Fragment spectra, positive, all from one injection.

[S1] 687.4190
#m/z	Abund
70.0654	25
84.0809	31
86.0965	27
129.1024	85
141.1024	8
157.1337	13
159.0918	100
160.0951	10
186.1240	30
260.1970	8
Likely formula C34H54N8O7 ([M+H]+, ion C34H55N8O7+). Likely class: Polypeptides. Observed at 3.0 min.
Peak assignments: m/z 260.1970 C12H26N3O3+ | m/z 186.1240 C8H16N3O2+ | m/z 159.0918 C10H11N2+ | m/z 157.1337 C8H17N2O+ | m/z 141.1024 C7H13N2O+ | m/z 129.1024 C6H13N2O+ | m/z 86.0965 C5H12N+ | m/z 84.0809 C5H10N+ | m/z 70.0654 C4H8N+

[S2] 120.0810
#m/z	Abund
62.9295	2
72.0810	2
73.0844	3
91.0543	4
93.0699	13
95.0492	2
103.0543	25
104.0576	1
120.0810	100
Composition C8H10N+; not identified further. Possibly formed in the source. Observed at 3.0 min.
Peak assignments: m/z 120.0810 precursor | m/z 103.0543 C8H7+ | m/z 93.0699 C7H9+ | m/z 91.0543 C7H7+

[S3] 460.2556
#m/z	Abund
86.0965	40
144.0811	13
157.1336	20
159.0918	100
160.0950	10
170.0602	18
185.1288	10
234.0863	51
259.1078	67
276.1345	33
Likely formula C23H33N5O5 ([M+H]+, ion C23H34N5O5+). Likely class: Polypeptides. Observed at 3.0 min.
Chance of each structure for C23H33N5O5 [M+H]+: CCC(C)C(NC(=O)C(C)N)C(=O)NC(Cc1c[nH]c2ccccc12)C(=O)NC(C)C(=O)O (in silico) 0.05 | CC(C)CC(NC(=O)C(C)N)C(=O)NC(Cc1c[nH]c2ccccc12)C(=O)NC(C)C(=O)O (in silico) 0.05 | something else 0.90
Peak assignments: m/z 276.1345 C14H18N3O3+ | m/z 259.1078 C14H15N2O3+ | m/z 185.1288 C9H17N2O2+ | m/z 170.0602 C11H8NO+ | m/z 159.0918 C10H11N2+ | m/z 157.1336 C8H17N2O+ | m/z 144.0811 C10H10N+ | m/z 86.0965 C5H12N+

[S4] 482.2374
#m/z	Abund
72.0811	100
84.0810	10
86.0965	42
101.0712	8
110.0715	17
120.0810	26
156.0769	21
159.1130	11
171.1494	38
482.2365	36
Likely formula C23H33N5O5 ([M+Na]+, ion C23H33N5NaO5+). Likely class: Polypeptides. This ion alone may not settle the call. Observed at 3.0 min.
Peak assignments: m/z 482.2365 precursor | m/z 171.1494 C9H19N2O+ | m/z 159.1130 C7H15N2O2+ | m/z 156.0769 C6H10N3O2+ | m/z 120.0810 C8H10N+ | m/z 110.0715 C5H8N3+ | m/z 101.0712 C4H9N2O+ | m/z 86.0965 C5H12N+ | m/z 84.0810 C5H10N+ | m/z 72.0811 C4H10N+

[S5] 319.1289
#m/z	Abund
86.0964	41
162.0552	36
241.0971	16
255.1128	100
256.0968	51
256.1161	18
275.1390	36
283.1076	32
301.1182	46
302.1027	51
Likely formula C16H18N2O5 ([M+H]+, ion C16H19N2O5+). Observed at 3.1 min.
Chance of each structure for C16H18N2O5 [M+H]+: C=CC1=C(C)C(=O)NC1=CC1(O)NC(=O)C(CCC(=O)O)=C1C 0.16 | C=CC1=C(C)C(=O)NC1(O)C=C1NC(=O)C(CCC(=O)O)=C1C 0.15 | C=CC1=C(C)C(O)(C=C2NC(=O)C(CCC(=O)O)=C2C)NC1=O 0.12 | C=CC1=C(C)C(=CC2(O)NC(=O)C(CCC(=O)O)=C2C)NC1=O 0.12 | something else 0.45
Peak assignments: m/z 302.1027 C16H16NO5+ | m/z 301.1182 C16H17N2O4+ | m/z 283.1076 C16H15N2O3+ | m/z 275.1390 C15H19N2O3+ | m/z 256.0968 C15H14NO3+ | m/z 255.1128 C15H15N2O2+ | m/z 241.0971 C14H13N2O2+ | m/z 162.0552 C9H8NO2+ | m/z 86.0964 C5H12N+

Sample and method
Sample origin: Homo sapiens
Mass spectrometer: Q Exactive
Study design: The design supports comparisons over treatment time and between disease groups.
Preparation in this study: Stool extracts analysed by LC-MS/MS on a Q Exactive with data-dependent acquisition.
Clinical group: Crohn's disease
Time: week 2
Material: feces
Dataset: Untargeted Metabolomics Samples UCSD
Tags: untargeted metabolomics, LCMS
Accession: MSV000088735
